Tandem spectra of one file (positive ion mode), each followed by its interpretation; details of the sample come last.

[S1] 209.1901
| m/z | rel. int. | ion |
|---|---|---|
| 57.0701 | 103 | C4H9+ |
| 93.0699 | 142 | C7H9+ |
| 95.0856 | 192 | C7H11+ |
| 107.0856 | 174 | C8H11+ |
| 109.1013 | 196 | C8H13+ |
| 121.1012 | 258 | C9H13+ |
| 125.0962 | 158 | C8H13O+ |
| 135.0806 | 117 |  |
| 135.1169 | 367 | C10H15+ |
| 145.1012 | 91 |  |
| 149.0962 | 153 |  |
| 149.1328 | 236 | C11H17+ |
| 151.1117 | 119 | C10H15O+ |
| 153.0910 | 286 |  |
| 153.1274 | 241 | C10H17O+ |
| 163.1120 | 99 |  |
| 163.1481 | 127 | C12H19+ |
| 173.1327 | 152 |  |
| 191.1071 | 101 |  |
| 191.1435 | 224 |  |
| 191.1794 | 304 | C14H23+ |
| 209.1902 | 999 | C14H25O+ precursor |
Annotation?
Composition C14H25O+; not identified further. (p = 1.00). Elutes at 698 s.

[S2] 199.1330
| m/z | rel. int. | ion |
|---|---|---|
| 55.0546 | 114 | C4H7+ |
| 57.0702 | 72 | C4H9+ |
| 69.0700 | 804 | C5H9+ |
| 71.0493 | 53 | C4H7O+ |
| 81.0699 | 66 | C6H9+ |
| 83.0856 | 158 | C6H11+ |
| 93.0700 | 47 | C7H9+ |
| 95.0858 | 54 | C7H11+ |
| 97.1013 | 106 | C7H13+ |
| 107.0856 | 87 | C8H11+ |
| 111.0806 | 57 | C7H11O+ |
| 111.1169 | 999 | C8H15+ |
| 121.1012 | 99 | C9H13+ |
| 123.0805 | 70 | C8H11O+ |
| 135.1170 | 62 | C10H15+ |
| 139.1122 | 44 | C9H15O+ |
| 153.1274 | 52 | C10H17O+ |
| 163.1483 | 126 |  |
| 181.0864 | 53 |  |
| 181.1227 | 81 | C11H17O2+ |
| 181.1587 | 68 |  |
| 199.1323 | 51 | C11H19O3+ precursor |
Identity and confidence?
Composition C11H19O3+; not identified further. (p = 0.99). Elutes at 698 s.

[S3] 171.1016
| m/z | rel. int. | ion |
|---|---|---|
| 55.0546 | 251 | C4H7+ |
| 69.0700 | 999 | C5H9+ |
| 83.0856 | 505 | C6H11+ |
| 93.0700 | 330 | C7H9+ |
| 95.0856 | 211 | C7H11+ |
| 97.0649 | 232 | C6H9O+ |
| 97.1013 | 236 | C7H13+ |
| 99.0442 | 178 | C5H7O2+ |
| 107.0856 | 411 | C8H11+ |
| 109.1013 | 221 | C8H13+ |
| 111.0442 | 145 | C6H7O2+ |
| 111.0805 | 412 | C7H11O+ |
| 111.1170 | 150 |  |
| 125.0962 | 727 | C8H13O+ |
| 125.1326 | 413 |  |
| 135.0806 | 188 | C9H11O+ |
| 135.1170 | 427 |  |
| 141.9705 | 230 |  |
| 142.9783 | 210 |  |
| 153.0911 | 602 | C9H13O2+ |
| 153.1275 | 479 |  |
| 171.1009 | 275 | C9H15O3+ precursor |
Best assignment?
Composition C9H15O3+; not identified further. (p = 1.00). Elutes at 699 s.

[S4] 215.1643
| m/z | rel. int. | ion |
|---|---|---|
| 55.0546 | 33 |  |
| 57.0702 | 55 | C4H9+ |
| 67.0544 | 30 |  |
| 69.0700 | 43 | C5H9+ |
| 71.0492 | 92 | C4H7O+ |
| 73.0649 | 28 |  |
| 81.0699 | 31 |  |
| 83.0855 | 44 | C6H11+ |
| 89.0597 | 32 |  |
| 95.0855 | 53 | C7H11+ |
| 97.0649 | 54 | C6H9O+ |
| 101.0598 | 49 | C5H9O2+ |
| 109.1013 | 285 | C8H13+ |
| 121.1012 | 32 |  |
| 123.0806 | 165 |  |
| 127.1118 | 999 | C8H15O+ |
| 129.0546 | 52 | C6H9O3+ |
| 137.0964 | 28 |  |
| 147.0652 | 40 |  |
| 173.1174 | 50 | C9H17O3+ |
| 174.9850 | 82 |  |
| 180.0684 | 51 |  |
Which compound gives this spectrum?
Ion C12H23O3+, likely [M+H]+ of C12H22O3; structure open. (p = 0.93). Elutes at 700 s.

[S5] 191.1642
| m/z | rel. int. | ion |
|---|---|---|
| 57.0702 | 213 | C4H9+ |
| 59.0494 | 999 | C3H7O+ |
| 69.0701 | 60 | C5H9+ |
| 73.0285 | 85 | C3H5O2+ |
| 83.0857 | 47 | C6H11+ |
| 85.1013 | 233 | C6H13+ |
| 89.0598 | 282 | C4H9O2+ |
| 95.0857 | 76 | C7H11+ |
| 107.0704 | 129 | C4H11O3+ |
| 107.0858 | 91 | C8H11+ |
| 109.1014 | 71 | C8H13+ |
| 121.1014 | 84 | C9H13+ |
| 131.0859 | 62 |  |
| 135.0804 | 92 |  |
| 135.1169 | 237 |  |
| 145.0647 | 138 |  |
| 145.1013 | 157 |  |
| 149.0966 | 56 |  |
| 149.1330 | 56 |  |
| 172.9778 | 88 |  |
| 173.0600 | 193 |  |
| 173.0963 | 245 |  |
What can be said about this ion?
Ion C10H23O3+, likely [M+H]+ of C10H22O3; structure open. (p = 0.96). Elutes at 703 s.

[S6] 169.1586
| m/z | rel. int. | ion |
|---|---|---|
| 67.0544 | 100 | C5H7+ |
| 69.0700 | 60 | C5H9+ |
| 71.0492 | 57 | C4H7O+ |
| 81.0700 | 291 | C6H9+ |
| 91.0543 | 55 |  |
| 93.0700 | 220 |  |
| 95.0492 | 44 |  |
| 95.0856 | 263 | C7H11+ |
| 105.0700 | 72 |  |
| 107.0856 | 999 | C8H11+ |
| 109.0649 | 356 |  |
| 109.1013 | 435 | C8H13+ |
| 111.0442 | 38 |  |
| 111.0805 | 65 | C7H11O+ |
| 113.0596 | 37 |  |
| 123.0806 | 175 |  |
| 123.1169 | 544 | C9H15+ |
| 133.1013 | 212 |  |
| 151.0757 | 79 |  |
| 151.1120 | 582 |  |
| 151.1481 | 56 | C11H19+ |
| 169.1590 | 51 | C11H21O+ precursor |
Which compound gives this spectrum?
Ion C11H21O+, likely [M+H]+ of C11H20O; structure open. (p = 0.90). Elutes at 703 s.

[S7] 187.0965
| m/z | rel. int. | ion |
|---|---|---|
| 57.0702 | 97 | C4H9+ |
| 67.0544 | 317 | C5H7+ |
| 71.0492 | 82 | C4H7O+ |
| 81.0700 | 274 | C6H9+ |
| 83.0856 | 105 | C6H11+ |
| 85.0648 | 85 | C5H9O+ |
| 95.0857 | 164 | C7H11+ |
| 99.0806 | 90 | C6H11O+ |
| 101.0598 | 102 | C5H9O2+ |
| 105.0336 | 179 | C7H5O+ |
| 109.0649 | 207 | C7H9O+ |
| 109.1013 | 999 | C8H13+ |
| 113.0597 | 98 | C6H9O2+ |
| 123.0806 | 107 | C8H11O+ |
| 123.1168 | 232 |  |
| 127.0754 | 269 | C7H11O2+ |
| 141.0912 | 80 | C8H13O2+ |
| 151.1119 | 100 |  |
| 155.1067 | 85 |  |
| 169.0860 | 112 | C9H13O3+ |
| 173.1175 | 421 |  |
| 187.0965 | 132 | C9H15O4+ precursor |
Best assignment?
Ion C9H15O4+, likely [M+H]+ of C9H14O4; structure open. (p = 0.95). Elutes at 703 s.

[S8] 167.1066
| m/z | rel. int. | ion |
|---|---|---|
| 79.0542 | 55 | C6H7+ |
| 81.0699 | 66 | C6H9+ |
| 93.0700 | 107 | C7H9+ |
| 97.0285 | 89 | C5H5O2+ |
| 105.0336 | 104 | C7H5O+ |
| 107.0856 | 249 | C8H11+ |
| 109.0649 | 113 | C7H9O+ |
| 109.1013 | 60 | C8H13+ |
| 111.0207 | 110 |  |
| 121.0649 | 58 | C8H9O+ |
| 121.1013 | 251 | C9H13+ |
| 123.0232 | 60 |  |
| 125.0599 | 50 | C7H9O2+ |
| 125.0962 | 83 | C8H13O+ |
| 131.0856 | 53 | C10H11+ |
| 139.0755 | 145 | C8H11O2+ |
| 139.1121 | 57 | C9H15O+ |
| 149.0238 | 55 |  |
| 149.0449 | 70 |  |
| 149.0963 | 209 | C10H13O+ |
| 149.1327 | 160 |  |
| 167.1068 | 999 | C10H15O2+ precursor |
Best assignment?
Composition C10H15O2+; not identified further. Possibly formed in the source. (p = 1.00). Elutes at 704 s.

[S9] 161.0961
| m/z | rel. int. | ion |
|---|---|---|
| 59.0494 | 32 | C3H7O+ |
| 69.0699 | 16 | C5H9+ |
| 81.0700 | 12 | C6H9+ |
| 87.0442 | 148 |  |
| 91.0544 | 29 | C7H7+ |
| 97.0650 | 13 | C6H9O+ |
| 99.0805 | 15 |  |
| 101.0234 | 20 |  |
| 101.0598 | 186 |  |
| 105.0699 | 48 | C8H9+ |
| 115.0541 | 11 | C9H7+ |
| 115.0754 | 16 |  |
| 117.0699 | 33 | C9H9+ |
| 118.9544 | 17 |  |
| 119.0856 | 51 | C9H11+ |
| 125.0598 | 17 |  |
| 129.0546 | 145 |  |
| 133.0649 | 242 | C9H9O+ |
| 133.1013 | 37 | C10H13+ |
| 143.0855 | 58 | C11H11+ |
| 146.0724 | 11 |  |
| 161.0962 | 999 | C11H13O+ precursor |
Identity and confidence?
Composition C11H13O+; not identified further. (p = 0.94). Elutes at 704 s.

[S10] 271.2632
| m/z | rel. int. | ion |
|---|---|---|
| 57.0702 | 156 | C4H9+ |
| 69.0700 | 111 | C5H9+ |
| 71.0857 | 131 | C5H11+ |
| 83.0858 | 52 | C6H11+ |
| 85.1014 | 68 | C6H13+ |
| 89.0598 | 47 |  |
| 90.0767 | 44 |  |
| 95.0856 | 84 | C7H11+ |
| 97.0650 | 48 | C6H9O+ |
| 97.1014 | 56 | C7H13+ |
| 97.9415 | 44 |  |
| 103.0755 | 248 | C5H11O2+ |
| 109.1013 | 45 | C8H13+ |
| 117.0913 | 98 | C6H13O2+ |
| 131.1067 | 46 | C7H15O2+ |
| 169.1013 | 45 |  |
| 178.9831 | 45 |  |
| 189.9333 | 49 |  |
| 216.1707 | 197 |  |
| 229.2166 | 353 | C14H29O2+ |
| 253.1591 | 74 |  |
| 271.2635 | 999 | C17H35O2+ precursor |
What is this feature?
Ion C17H35O2+, likely [M+H]+ of C17H34O2; structure open. (p = 0.93). Elutes at 705 s.
Ranked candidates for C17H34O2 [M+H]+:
  Isopropyl myristate, CCCCCCCCCCCCCC(=O)OC(C)C (0.19)
  Propyl tetradecanoate, CCCCCCCCCCCCCC(=O)OCCC (0.06)
  not listed (0.75)

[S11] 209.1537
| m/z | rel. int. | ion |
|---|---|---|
| 57.0702 | 81 | C4H9+ |
| 93.0700 | 91 | C7H9+ |
| 95.0856 | 120 | C7H11+ |
| 107.0856 | 130 | C8H11+ |
| 109.1013 | 129 | C8H13+ |
| 111.0806 | 73 | C7H11O+ |
| 121.1011 | 139 | C9H13+ |
| 125.0964 | 143 | C8H13O+ |
| 133.1016 | 71 | C10H13+ |
| 135.1169 | 278 | C10H15+ |
| 149.0964 | 117 | C10H13O+ |
| 149.1326 | 157 | C11H17+ |
| 151.1120 | 72 | C10H15O+ |
| 153.0911 | 166 | C9H13O2+ |
| 153.1273 | 142 | C10H17O+ |
| 163.1122 | 85 | C11H15O+ |
| 163.1483 | 120 | C12H19+ |
| 173.1326 | 74 | C13H17+ |
| 191.1067 | 79 |  |
| 191.1433 | 110 | C13H19O+ |
| 191.1794 | 201 |  |
| 209.1538 | 999 | C13H21O2+ precursor |
Identity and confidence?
Composition C13H21O2+; not identified further. (p = 1.00). Elutes at 706 s.

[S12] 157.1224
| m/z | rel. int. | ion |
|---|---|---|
| 55.0546 | 320 | C4H7+ |
| 57.0702 | 98 | C4H9+ |
| 67.0544 | 99 | C5H7+ |
| 69.0701 | 999 | C5H9+ |
| 71.0493 | 82 | C4H7O+ |
| 79.0543 | 148 | C6H7+ |
| 81.0700 | 335 | C6H9+ |
| 83.0492 | 142 | C5H7O+ |
| 83.0856 | 301 | C6H11+ |
| 93.0700 | 439 | C7H9+ |
| 95.0857 | 334 | C7H11+ |
| 97.0650 | 412 | C6H9O+ |
| 97.1013 | 578 | C7H13+ |
| 99.0806 | 96 | C6H11O+ |
| 101.0234 | 55 |  |
| 111.0806 | 389 | C7H11O+ |
| 111.1170 | 378 | C8H15+ |
| 121.1013 | 591 | C9H13+ |
| 139.0756 | 570 |  |
| 139.1120 | 871 | C9H15O+ |
| 142.9785 | 59 |  |
| 157.1226 | 317 | C9H17O2+ precursor |
What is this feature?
Ion C9H17O2+, likely [M+H]+ of C9H16O2; structure open. Class: Lactones. (p = 0.93). Elutes at 709 s.
Ranked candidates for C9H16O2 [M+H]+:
  Delta-nonalactone, CCCCC1CCCC(=O)O1 (0.10)
  Allyl hexanoate, C=CCOC(=O)CCCCC (0.08)
  Hept-trans-2-en-1-yl acetate, CCCCC=CCOC(C)=O (0.06)
  8-ethyloxocan-2-one, CCC1CCCCCC(=O)O1 (0.06)
  -Nonanolactone, CCCCCC1CCC(=O)O1 (0.05)
  not listed (0.65)

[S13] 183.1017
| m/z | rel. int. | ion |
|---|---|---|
| 57.0702 | 39 |  |
| 67.0544 | 34 |  |
| 69.0700 | 30 |  |
| 81.0700 | 66 | C6H9+ |
| 95.0492 | 40 |  |
| 95.0857 | 142 | C7H11+ |
| 98.9843 | 72 |  |
| 99.0442 | 27 |  |
| 105.0337 | 999 | C7H5O+ |
| 109.1014 | 89 | C8H13+ |
| 119.0858 | 36 |  |
| 121.1013 | 35 |  |
| 123.0806 | 101 | C8H11O+ |
| 123.1170 | 106 |  |
| 125.0600 | 29 |  |
| 127.0156 | 52 |  |
| 137.0963 | 72 | C9H13O+ |
| 137.1327 | 71 |  |
| 147.1170 | 55 |  |
| 165.0913 | 86 | C10H13O2+ |
| 165.1277 | 71 |  |
| 183.1013 | 88 | C10H15O3+ precursor |
Which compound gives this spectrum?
Ion C10H15O3+, likely [M+H]+ of C10H14O3; structure open. (p = 0.82). Elutes at 709 s.

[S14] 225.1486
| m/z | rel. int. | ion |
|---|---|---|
| 57.0702 | 771 | C4H9+ |
| 81.0700 | 422 | C6H9+ |
| 85.0648 | 325 | C5H9O+ |
| 95.0857 | 664 | C7H11+ |
| 97.1013 | 345 | C7H13+ |
| 105.0337 | 382 | C7H5O+ |
| 105.0700 | 419 | C8H9+ |
| 109.0649 | 397 | C7H9O+ |
| 109.1014 | 559 | C8H13+ |
| 119.0491 | 999 | C8H7O+ |
| 121.0650 | 420 | C8H9O+ |
| 121.1013 | 300 | C9H13+ |
| 123.1170 | 480 | C9H15+ |
| 127.1120 | 313 | C8H15O+ |
| 149.0962 | 711 | C10H13O+ |
| 155.0703 | 860 | C8H11O3+ |
| 169.0863 | 370 | C9H13O3+ |
| 169.1227 | 434 | C10H17O2+ |
| 207.1382 | 381 | C13H19O2+ |
| 207.1747 | 470 |  |
| 217.7482 | 305 |  |
| 225.1487 | 728 | C13H21O3+ precursor |
Which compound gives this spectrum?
Composition C13H21O3+; not identified further. (p = 1.00). Elutes at 710 s.

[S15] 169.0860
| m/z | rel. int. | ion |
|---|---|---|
| 67.0544 | 85 | C5H7+ |
| 69.0700 | 60 | C5H9+ |
| 71.0492 | 55 | C4H7O+ |
| 79.0543 | 36 |  |
| 81.0700 | 278 | C6H9+ |
| 91.0543 | 49 | C7H7+ |
| 93.0700 | 268 | C7H9+ |
| 95.0492 | 40 | C6H7O+ |
| 95.0856 | 275 | C7H11+ |
| 105.0699 | 76 | C8H9+ |
| 107.0856 | 999 | C8H11+ |
| 109.0286 | 37 |  |
| 109.0649 | 334 | C7H9O+ |
| 109.1013 | 418 |  |
| 111.0806 | 57 | C7H11O+ |
| 123.0805 | 168 | C8H11O+ |
| 123.1169 | 551 |  |
| 133.1013 | 264 |  |
| 151.0756 | 87 | C9H11O2+ |
| 151.1119 | 595 |  |
| 151.1484 | 53 |  |
| 169.0860 | 135 | C9H13O3+ precursor |
Which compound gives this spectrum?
Ion C9H13O3+, likely [M+H]+ of C9H12O3; structure open. (p = 0.92). Elutes at 712 s.

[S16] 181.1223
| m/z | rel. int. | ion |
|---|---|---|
| 81.0700 | 65 | C6H9+ |
| 93.0700 | 63 | C7H9+ |
| 95.0856 | 74 | C7H11+ |
| 97.0286 | 68 | C5H5O2+ |
| 97.1013 | 36 | C7H13+ |
| 105.0336 | 57 |  |
| 107.0857 | 121 | C8H11+ |
| 111.0805 | 42 | C7H11O+ |
| 119.0856 | 43 | C9H11+ |
| 121.1013 | 167 | C9H13+ |
| 123.0805 | 441 | C8H11O+ |
| 123.1169 | 56 | C9H15+ |
| 135.0805 | 50 | C9H11O+ |
| 135.1170 | 148 | C10H15+ |
| 137.0391 | 46 |  |
| 145.1015 | 57 | C11H13+ |
| 153.1274 | 45 | C10H17O+ |
| 157.9655 | 48 |  |
| 163.0755 | 59 |  |
| 163.1119 | 140 | C11H15O+ |
| 163.1482 | 200 |  |
| 181.1224 | 999 | C11H17O2+ precursor |
Which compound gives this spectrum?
Composition C11H17O2+; not identified further. (p = 1.00). Elutes at 713 s.
Ranked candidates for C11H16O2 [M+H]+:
  Dihydroactinidiolide, CC1(C)CCCC2(C)OC(=O)C=C12 (0.10)
  CC1=C(C)C2(C)CC(=O)OC2(C)C1 (0.04)
  not listed (0.86)

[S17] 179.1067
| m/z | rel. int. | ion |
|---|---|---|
| 59.0494 | 227 | C3H7O+ |
| 73.0285 | 122 | C3H5O2+ |
| 81.0699 | 88 | C6H9+ |
| 95.0856 | 91 | C7H11+ |
| 105.0336 | 125 | C7H5O+ |
| 105.0700 | 67 | C8H9+ |
| 109.1012 | 82 | C8H13+ |
| 119.0856 | 332 | C9H11+ |
| 121.0649 | 159 | C8H9O+ |
| 121.1011 | 50 | C9H13+ |
| 123.0441 | 62 | C7H7O2+ |
| 123.0806 | 53 | C8H11O+ |
| 123.1168 | 86 | C9H15+ |
| 133.0648 | 70 | C9H9O+ |
| 133.1012 | 66 | C10H13+ |
| 137.0597 | 55 | C8H9O2+ |
| 137.0963 | 77 | C9H13O+ |
| 151.0185 | 97 |  |
| 161.0598 | 122 |  |
| 161.0962 | 420 | C11H13O+ |
| 161.1327 | 100 |  |
| 179.1067 | 999 | C11H15O2+ precursor |
Identity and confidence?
Composition C11H15O2+; not identified further. (p = 1.00). Elutes at 715 s.

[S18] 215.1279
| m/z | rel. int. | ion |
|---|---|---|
| 57.0702 | 63 | C4H9+ |
| 67.0543 | 37 |  |
| 69.0700 | 53 | C5H9+ |
| 71.0492 | 95 | C4H7O+ |
| 81.0700 | 32 |  |
| 83.0856 | 46 | C6H11+ |
| 89.0598 | 42 | C4H9O2+ |
| 95.0856 | 65 | C7H11+ |
| 97.0650 | 73 | C6H9O+ |
| 101.0600 | 54 | C5H9O2+ |
| 109.1013 | 286 | C8H13+ |
| 111.0441 | 36 |  |
| 121.0647 | 37 |  |
| 121.1012 | 34 |  |
| 123.0805 | 205 | C8H11O+ |
| 127.1118 | 999 | C8H15O+ |
| 129.0547 | 60 | C6H9O3+ |
| 147.0656 | 30 |  |
| 173.1174 | 50 | C9H17O3+ |
| 174.9849 | 96 |  |
| 180.0684 | 40 |  |
| 215.1264 | 183 | C11H19O4+ precursor |
Best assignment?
Composition C11H19O4+; not identified further. (p = 0.96). Elutes at 716 s.

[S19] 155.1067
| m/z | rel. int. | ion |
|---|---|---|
| 55.0546 | 57 | C4H7+ |
| 57.0338 | 76 | C3H5O+ |
| 57.0702 | 47 | C4H9+ |
| 67.0544 | 341 | C5H7+ |
| 69.0700 | 81 | C5H9+ |
| 71.0493 | 79 | C4H7O+ |
| 81.0700 | 371 | C6H9+ |
| 85.0649 | 74 | C5H9O+ |
| 91.0544 | 76 | C7H7+ |
| 93.0700 | 151 | C7H9+ |
| 95.0493 | 108 | C6H7O+ |
| 95.0856 | 675 | C7H11+ |
| 97.0649 | 92 | C6H9O+ |
| 99.0442 | 66 | C5H7O2+ |
| 109.0649 | 158 | C7H9O+ |
| 109.1013 | 999 | C8H13+ |
| 111.0806 | 62 | C7H11O+ |
| 119.0857 | 152 | C9H11+ |
| 137.0599 | 49 |  |
| 137.0963 | 413 | C9H13O+ |
| 137.1326 | 128 |  |
| 155.1068 | 281 | C9H15O2+ precursor |
Identity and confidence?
Composition C9H15O2+; not identified further. (p = 1.00). Elutes at 716 s.

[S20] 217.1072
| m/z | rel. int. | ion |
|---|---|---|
| 55.0546 | 52 | C4H7+ |
| 57.0702 | 26 |  |
| 69.0700 | 250 | C5H9+ |
| 71.0492 | 23 |  |
| 71.0857 | 32 |  |
| 83.0492 | 65 | C5H7O+ |
| 83.0856 | 23 |  |
| 85.1012 | 27 |  |
| 89.0598 | 182 | C4H9O2+ |
| 101.0599 | 100 | C5H9O2+ |
| 111.0442 | 374 | C6H7O2+ |
| 111.1169 | 488 | C8H15+ |
| 127.0755 | 22 |  |
| 129.0547 | 193 | C6H9O3+ |
| 129.0701 | 29 |  |
| 129.1276 | 50 | C8H17O+ |
| 147.0653 | 30 |  |
| 155.0704 | 803 | C8H11O3+ |
| 173.0811 | 971 | C8H13O4+ |
| 175.1120 | 23 |  |
| 199.0968 | 120 | C10H15O4+ |
| 217.1073 | 999 | C10H17O5+ precursor |
Identity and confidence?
Best ion formula, uncertain: C10H17O5+. (p = 0.82). Elutes at 717 s.

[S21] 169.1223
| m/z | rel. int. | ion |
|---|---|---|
| 67.0544 | 83 | C5H7+ |
| 69.0701 | 58 | C5H9+ |
| 71.0493 | 51 | C4H7O+ |
| 81.0700 | 295 | C6H9+ |
| 91.0544 | 39 |  |
| 93.0700 | 235 | C7H9+ |
| 95.0492 | 38 |  |
| 95.0856 | 257 | C7H11+ |
| 105.0700 | 65 | C8H9+ |
| 107.0856 | 999 | C8H11+ |
| 109.0285 | 37 |  |
| 109.0649 | 340 | C7H9O+ |
| 109.1013 | 418 | C8H13+ |
| 111.0442 | 38 |  |
| 111.0806 | 66 | C7H11O+ |
| 123.0806 | 174 | C8H11O+ |
| 123.1169 | 560 | C9H15+ |
| 133.1014 | 239 | C10H13+ |
| 151.0756 | 80 |  |
| 151.1119 | 605 | C10H15O+ |
| 151.1481 | 43 |  |
| 169.1225 | 290 | C10H17O2+ precursor |
Identity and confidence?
Composition C10H17O2+; not identified further. (p = 1.00). Elutes at 718 s.

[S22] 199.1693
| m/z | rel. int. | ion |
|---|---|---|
| 55.0546 | 119 | C4H7+ |
| 57.0702 | 64 | C4H9+ |
| 69.0701 | 881 | C5H9+ |
| 71.0493 | 70 | C4H7O+ |
| 81.0700 | 76 | C6H9+ |
| 83.0856 | 185 | C6H11+ |
| 93.0700 | 54 | C7H9+ |
| 95.0856 | 63 | C7H11+ |
| 97.0650 | 53 | C6H9O+ |
| 97.1013 | 136 | C7H13+ |
| 107.0856 | 81 | C8H11+ |
| 111.0806 | 74 | C7H11O+ |
| 111.1170 | 999 | C8H15+ |
| 121.1012 | 111 | C9H13+ |
| 123.0806 | 95 |  |
| 123.1168 | 48 | C9H15+ |
| 135.1168 | 68 | C10H15+ |
| 163.1483 | 114 | C12H19+ |
| 181.0861 | 46 |  |
| 181.1223 | 89 |  |
| 181.1591 | 87 | C12H21O+ |
| 199.1695 | 131 | C12H23O2+ precursor |
What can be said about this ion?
Ion C12H23O2+, likely [M+H]+ of C12H22O2; structure open. (p = 0.70). Elutes at 718 s.

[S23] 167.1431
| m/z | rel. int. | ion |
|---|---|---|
| 79.0544 | 178 | C6H7+ |
| 81.0700 | 237 | C6H9+ |
| 93.0700 | 384 | C7H9+ |
| 95.0857 | 180 | C7H11+ |
| 97.0285 | 297 |  |
| 105.0337 | 287 |  |
| 107.0857 | 999 | C8H11+ |
| 109.0650 | 317 | C7H9O+ |
| 109.1013 | 198 | C8H13+ |
| 111.0206 | 375 |  |
| 121.1013 | 884 | C9H13+ |
| 123.1169 | 183 | C9H15+ |
| 125.0598 | 171 |  |
| 125.0963 | 272 | C8H13O+ |
| 131.0858 | 159 |  |
| 139.0755 | 489 |  |
| 139.1119 | 193 | C9H15O+ |
| 149.0238 | 153 |  |
| 149.0451 | 234 |  |
| 149.0964 | 750 |  |
| 149.1327 | 564 | C11H17+ |
| 167.1432 | 627 | C11H19O+ precursor |
Identity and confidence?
Composition C11H19O+; not identified further. (p = 1.00). Elutes at 718 s.

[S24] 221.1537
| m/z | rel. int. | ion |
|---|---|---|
| 57.0702 | 266 | C4H9+ |
| 83.0856 | 137 | C6H11+ |
| 87.0442 | 120 | C4H7O2+ |
| 107.0856 | 113 | C8H11+ |
| 109.1014 | 300 | C8H13+ |
| 111.0806 | 518 | C7H11O+ |
| 119.0856 | 138 | C9H11+ |
| 121.0650 | 245 | C8H9O+ |
| 121.1014 | 122 | C9H13+ |
| 123.0808 | 105 | C8H11O+ |
| 133.1013 | 149 | C10H13+ |
| 135.0806 | 90 | C9H11O+ |
| 135.1170 | 101 | C10H15+ |
| 137.0963 | 510 | C9H13O+ |
| 153.0912 | 339 | C9H13O2+ |
| 161.0963 | 544 | C11H13O+ |
| 165.0913 | 644 | C10H13O2+ |
| 175.1485 | 432 | C13H19+ |
| 193.1590 | 999 | C13H21O+ |
| 203.1435 | 100 | C14H19O+ |
| 203.1800 | 132 |  |
| 221.1539 | 928 | C14H21O2+ precursor |
Identity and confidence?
Composition C14H21O2+; not identified further. (p = 1.00). Elutes at 719 s.

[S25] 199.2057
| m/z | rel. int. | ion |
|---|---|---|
| 55.0546 | 103 | C4H7+ |
| 57.0702 | 63 | C4H9+ |
| 69.0700 | 894 | C5H9+ |
| 71.0492 | 56 | C4H7O+ |
| 81.0701 | 57 | C6H9+ |
| 83.0856 | 220 | C6H11+ |
| 93.0699 | 54 |  |
| 95.0857 | 51 | C7H11+ |
| 97.1013 | 115 | C7H13+ |
| 107.0857 | 84 |  |
| 111.0805 | 66 |  |
| 111.1169 | 999 | C8H15+ |
| 121.1013 | 93 |  |
| 123.0805 | 81 |  |
| 135.1169 | 67 |  |
| 139.1118 | 61 |  |
| 153.1276 | 57 |  |
| 163.1121 | 51 |  |
| 163.1482 | 150 |  |
| 181.0865 | 54 |  |
| 181.1225 | 98 |  |
| 181.1590 | 81 |  |
Which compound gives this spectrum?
Ion C13H27O+, likely [M+H]+ of C13H26O; structure open. (p = 0.96). Elutes at 719 s.

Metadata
MS platform: Q Exactive HF
Run type: blank
Method: positive mode LC-MS/MS, Q Exactive HF
Dataset: DOM Interlab-LCMS 2021 - Lab24
MassIVE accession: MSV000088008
